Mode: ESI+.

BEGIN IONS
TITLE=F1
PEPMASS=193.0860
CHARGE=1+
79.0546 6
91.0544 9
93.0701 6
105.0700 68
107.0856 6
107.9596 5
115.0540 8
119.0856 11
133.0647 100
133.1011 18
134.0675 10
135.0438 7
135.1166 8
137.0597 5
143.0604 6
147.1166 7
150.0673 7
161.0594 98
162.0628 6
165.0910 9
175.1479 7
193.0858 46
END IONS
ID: Fragments: 161.0594 C10H9O2+, 133.0647 C9H9O+. Putatively Sinapyl alcohol (C11H14O4, [M+H-H2O]+): COc1cc(C=CCO)cc(OC)c1O. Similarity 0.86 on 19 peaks. Retention 213 s.

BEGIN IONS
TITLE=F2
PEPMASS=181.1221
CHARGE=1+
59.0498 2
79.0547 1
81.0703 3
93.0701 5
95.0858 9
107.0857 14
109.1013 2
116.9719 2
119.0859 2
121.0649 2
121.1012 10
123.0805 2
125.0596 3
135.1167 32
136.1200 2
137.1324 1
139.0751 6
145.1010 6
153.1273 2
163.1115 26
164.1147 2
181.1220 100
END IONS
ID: Neutral losses: H2O (water) to 163.1115, H4O2 (two waters) to 145.1010, CH2O2 (formic acid (or H2O + CO)) to 135.1167. Putatively Dihydroactinidiolide (C11H16O2, [M+H]+): CC1(C)CCCC2(C)OC(=O)C=C12 Isomers are not excluded. (Organoheterocyclic compounds > Benzofurans). Retention 222 s.

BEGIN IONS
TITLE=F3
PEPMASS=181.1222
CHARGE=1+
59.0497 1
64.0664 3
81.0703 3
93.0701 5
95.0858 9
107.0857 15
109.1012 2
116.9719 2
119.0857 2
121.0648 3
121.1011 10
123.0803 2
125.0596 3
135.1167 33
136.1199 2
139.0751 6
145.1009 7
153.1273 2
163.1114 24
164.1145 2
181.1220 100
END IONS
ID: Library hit: Dihydroactinidiolide; C11H16O2; [M+H]+; CC1(C)CCCC2(C)OC(=O)C=C12. Class: Benzofurans. Retention 225 s.

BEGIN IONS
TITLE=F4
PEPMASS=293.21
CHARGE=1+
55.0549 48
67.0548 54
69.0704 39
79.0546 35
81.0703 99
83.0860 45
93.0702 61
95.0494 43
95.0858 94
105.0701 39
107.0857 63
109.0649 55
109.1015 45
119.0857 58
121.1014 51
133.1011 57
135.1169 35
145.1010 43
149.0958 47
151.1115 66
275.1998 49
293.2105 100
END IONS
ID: Lipid FA 18:3;O2 (C18H30O4, [M+H-H2O]+), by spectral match. Only the carbons, unsaturation and extra oxygens of the chain are known. Retention 221 s.

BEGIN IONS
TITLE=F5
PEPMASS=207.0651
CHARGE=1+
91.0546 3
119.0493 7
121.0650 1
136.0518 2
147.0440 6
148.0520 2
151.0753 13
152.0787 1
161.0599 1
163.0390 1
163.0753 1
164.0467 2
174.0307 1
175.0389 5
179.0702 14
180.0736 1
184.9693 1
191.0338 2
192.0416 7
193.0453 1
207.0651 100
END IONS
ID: Formula C11H10O4, ion [M+H]+. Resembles Scoparone (COc1cc2ccc(=O)oc2cc1OC) but not peak for peak; possibly an isomer. (Coumarins and derivatives). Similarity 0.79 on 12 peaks. Retention 153 s.

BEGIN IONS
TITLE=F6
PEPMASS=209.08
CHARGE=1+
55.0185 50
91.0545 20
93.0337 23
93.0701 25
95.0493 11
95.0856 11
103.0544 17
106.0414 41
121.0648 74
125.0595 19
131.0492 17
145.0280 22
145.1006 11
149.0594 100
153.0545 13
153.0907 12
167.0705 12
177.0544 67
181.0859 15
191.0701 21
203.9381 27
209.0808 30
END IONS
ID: The precursor loses CH4O (methanol) to 177.0544. Diagnostic: 177.0544 feruloyl acylium. Tentative: Sinapaldehyde (C11H12O4, [M+H]+), c1(O)c(OC)cc(C=CC=O)cc1OC, or a close isomer. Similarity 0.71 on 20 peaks. Retention 167 s.

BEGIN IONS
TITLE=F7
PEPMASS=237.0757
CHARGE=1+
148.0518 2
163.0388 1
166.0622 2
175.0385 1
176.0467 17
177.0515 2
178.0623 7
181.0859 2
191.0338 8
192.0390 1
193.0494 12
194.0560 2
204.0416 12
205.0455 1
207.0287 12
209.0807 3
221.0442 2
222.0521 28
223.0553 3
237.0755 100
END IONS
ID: Level 2: 6,7,8-trimethoxychromen-2-one | C12H12O5 | [M+H]+ | COc1cc2ccc(=O)oc2c(OC)c1OC Regioisomers cannot be ruled out by MS2. Retention 176 s.

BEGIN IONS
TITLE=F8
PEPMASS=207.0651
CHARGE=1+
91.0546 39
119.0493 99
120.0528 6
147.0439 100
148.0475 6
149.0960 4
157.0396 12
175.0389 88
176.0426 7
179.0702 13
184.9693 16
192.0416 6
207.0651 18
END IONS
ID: Neutral formula C11H12O5 ([M+H-H2O]+); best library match Sinapic acid, SMILES COc1cc(C=CC(=O)O)cc(OC)c1O. A positional isomer or stereoisomer could give the same spectrum. (Phenylpropanoids and polyketides > Cinnamic acids and derivatives). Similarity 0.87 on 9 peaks. Retention 102 s.

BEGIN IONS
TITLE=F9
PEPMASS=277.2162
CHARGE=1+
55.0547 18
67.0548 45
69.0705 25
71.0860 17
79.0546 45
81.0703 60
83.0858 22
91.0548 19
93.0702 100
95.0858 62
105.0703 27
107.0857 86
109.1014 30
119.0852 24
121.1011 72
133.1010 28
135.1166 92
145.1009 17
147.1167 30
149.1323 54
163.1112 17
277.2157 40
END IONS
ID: C18H28O2, seen as [M+H]+: FA 18:4. Compound class: fatty acid. Retention 228 s.

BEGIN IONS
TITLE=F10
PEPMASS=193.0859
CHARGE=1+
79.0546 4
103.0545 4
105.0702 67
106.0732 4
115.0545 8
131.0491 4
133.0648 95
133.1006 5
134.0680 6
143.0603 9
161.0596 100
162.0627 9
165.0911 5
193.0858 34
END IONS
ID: Main product ions: 161.0596 C10H9O2+, 133.0648 C9H9O+. Level 2: Sinapyl alcohol | C11H14O4 | [M+H-H2O]+ | COc1cc(C=CCO)cc(OC)c1O Stereochemistry is not determined. Belongs to Benzenoids / Phenols. Retention 172 s.

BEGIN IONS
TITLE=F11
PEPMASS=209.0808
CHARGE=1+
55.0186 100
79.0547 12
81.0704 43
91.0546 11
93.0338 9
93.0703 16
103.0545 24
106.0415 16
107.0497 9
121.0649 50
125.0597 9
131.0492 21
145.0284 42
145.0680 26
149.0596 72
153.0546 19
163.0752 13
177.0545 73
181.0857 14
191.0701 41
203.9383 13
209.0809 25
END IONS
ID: Losses: CH4O (methanol) to 177.0545. Diagnostic: 177.0545 feruloyl acylium. Tentative: Sinapaldehyde (C11H12O4, [M+H]+), COc1cc(C=CC=O)cc(OC)c1O, or a close isomer. Compound class: Benzenoids > Phenols. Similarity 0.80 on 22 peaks. Retention 142 s.

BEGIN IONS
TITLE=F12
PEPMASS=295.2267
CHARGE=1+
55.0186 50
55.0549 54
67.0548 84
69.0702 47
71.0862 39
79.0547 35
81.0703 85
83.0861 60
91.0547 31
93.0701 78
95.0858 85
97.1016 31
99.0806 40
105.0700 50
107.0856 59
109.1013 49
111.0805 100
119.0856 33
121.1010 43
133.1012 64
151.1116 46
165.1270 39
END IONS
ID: Ion C18H31O3+; neutral C18H30O3, RDBE 4; structure open. Retention 230 s.

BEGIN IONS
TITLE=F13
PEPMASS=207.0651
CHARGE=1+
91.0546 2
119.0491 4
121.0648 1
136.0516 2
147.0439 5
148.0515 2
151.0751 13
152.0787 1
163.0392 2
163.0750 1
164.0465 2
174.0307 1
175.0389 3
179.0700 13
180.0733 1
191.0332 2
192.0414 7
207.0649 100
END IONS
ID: Tentative: Scoparone (C11H10O4, [M+H]+), c12cc(OC)c(OC)cc1ccc(=O)o2, or a close isomer. Class: Phenylpropanoids and polyketides > Coumarins and derivatives. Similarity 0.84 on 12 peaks. Retention 156 s.

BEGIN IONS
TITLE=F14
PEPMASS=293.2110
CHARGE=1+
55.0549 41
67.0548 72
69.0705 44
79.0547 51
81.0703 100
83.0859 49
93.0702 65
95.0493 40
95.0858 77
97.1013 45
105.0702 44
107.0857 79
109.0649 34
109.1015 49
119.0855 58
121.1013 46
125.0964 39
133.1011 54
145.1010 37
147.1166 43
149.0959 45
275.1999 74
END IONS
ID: The precursor loses H2O (water) to 275.1999. C18H32O5, seen as [M+H-2H2O]+: FA 18:2;O3. Only the carbons, unsaturation and extra oxygens of the chain are known. Retention 202 s.

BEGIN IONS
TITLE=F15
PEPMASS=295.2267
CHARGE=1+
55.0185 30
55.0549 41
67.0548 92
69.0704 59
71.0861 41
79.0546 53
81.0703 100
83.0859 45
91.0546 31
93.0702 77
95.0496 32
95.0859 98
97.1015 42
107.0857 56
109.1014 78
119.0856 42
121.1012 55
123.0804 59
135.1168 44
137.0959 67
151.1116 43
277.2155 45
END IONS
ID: Assigned ions: 95.0859 C7H11+, 81.0703 C6H9+, 67.0548 C5H7+. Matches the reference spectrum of FA 18:3;O: C18H30O3, ion [M+H]+. Retention 220 s.

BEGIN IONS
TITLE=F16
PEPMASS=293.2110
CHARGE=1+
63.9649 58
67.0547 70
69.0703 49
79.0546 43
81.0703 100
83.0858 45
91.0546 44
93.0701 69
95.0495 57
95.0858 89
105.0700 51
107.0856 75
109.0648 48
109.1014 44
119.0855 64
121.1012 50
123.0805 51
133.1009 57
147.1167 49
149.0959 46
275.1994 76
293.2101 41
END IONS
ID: C18H30O4, seen as [M+H-H2O]+: FA 18:3;O2. The places of the oxygens and of any double bond are not determined. Class: fatty acid. Retention 205 s.

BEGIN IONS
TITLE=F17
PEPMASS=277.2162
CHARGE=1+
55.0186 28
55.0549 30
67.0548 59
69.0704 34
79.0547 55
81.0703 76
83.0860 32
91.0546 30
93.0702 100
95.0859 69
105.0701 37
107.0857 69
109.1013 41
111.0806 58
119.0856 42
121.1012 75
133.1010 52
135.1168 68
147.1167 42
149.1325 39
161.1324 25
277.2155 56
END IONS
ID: Assigned ions: 135.1168 C10H15+, 107.0857 C8H11+, 95.0859 C7H11+, 93.0702 C7H9+, 81.0703 C6H9+, 67.0548 C5H7+. FA 18:4, C18H28O2, [M+H]+ (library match). Retention 231 s.

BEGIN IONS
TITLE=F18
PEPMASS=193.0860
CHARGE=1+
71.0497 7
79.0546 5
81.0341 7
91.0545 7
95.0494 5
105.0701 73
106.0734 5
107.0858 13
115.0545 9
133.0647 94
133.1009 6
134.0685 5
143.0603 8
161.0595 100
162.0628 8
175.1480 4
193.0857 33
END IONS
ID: Assigned ions: 161.0595 C10H9O2+, 133.0647 C9H9O+, 115.0545 C9H7+, 107.0858 C8H11+, 105.0701 C8H9+, 91.0545 C7H7+. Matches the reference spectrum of Sinapyl alcohol. Formula C11H14O4, ion [M+H-H2O]+, structure COc1cc(C=CCO)cc(OC)c1O. No standard was run, so an isomer is possible. Belongs to Benzenoids / Phenols. Retention 165 s.

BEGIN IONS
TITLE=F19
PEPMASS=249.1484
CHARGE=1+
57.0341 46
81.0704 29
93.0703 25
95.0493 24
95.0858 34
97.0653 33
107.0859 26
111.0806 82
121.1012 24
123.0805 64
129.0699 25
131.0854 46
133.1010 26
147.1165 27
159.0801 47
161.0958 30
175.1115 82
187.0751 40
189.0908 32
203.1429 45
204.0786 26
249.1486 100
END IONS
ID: Formula C15H20O3, ion [M+H]+. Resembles 1,2-Dihydro-alpha-santonin (CC1=C2C3OC(=O)C(C)C3CCC2(C)CCC1=O) but not peak for peak; possibly an isomer. Retention 218 s.

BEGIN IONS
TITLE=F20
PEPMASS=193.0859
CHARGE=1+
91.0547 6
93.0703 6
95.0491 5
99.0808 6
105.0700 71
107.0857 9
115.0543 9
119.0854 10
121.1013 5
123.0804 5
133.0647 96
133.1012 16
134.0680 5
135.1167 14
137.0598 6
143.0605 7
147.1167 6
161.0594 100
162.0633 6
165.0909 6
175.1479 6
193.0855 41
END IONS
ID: Peaks explained: 161.0594 C10H9O2+, 133.0647 C9H9O+. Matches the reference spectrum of Sinapyl alcohol. Formula C11H14O4, ion [M+H-H2O]+, structure COc1cc(C=CCO)cc(OC)c1O. Regioisomers cannot be ruled out by MS2. Class: Benzenoids > Phenols. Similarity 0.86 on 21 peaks. Retention 210 s.

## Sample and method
Organism: Euphorbiaceae
MS platform: Q-Exactive Plus
Preparation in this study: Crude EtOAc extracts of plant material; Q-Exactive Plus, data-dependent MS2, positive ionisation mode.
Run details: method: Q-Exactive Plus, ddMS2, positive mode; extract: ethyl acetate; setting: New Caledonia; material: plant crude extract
Data set: New Caledonian Euphorbiaceae part1
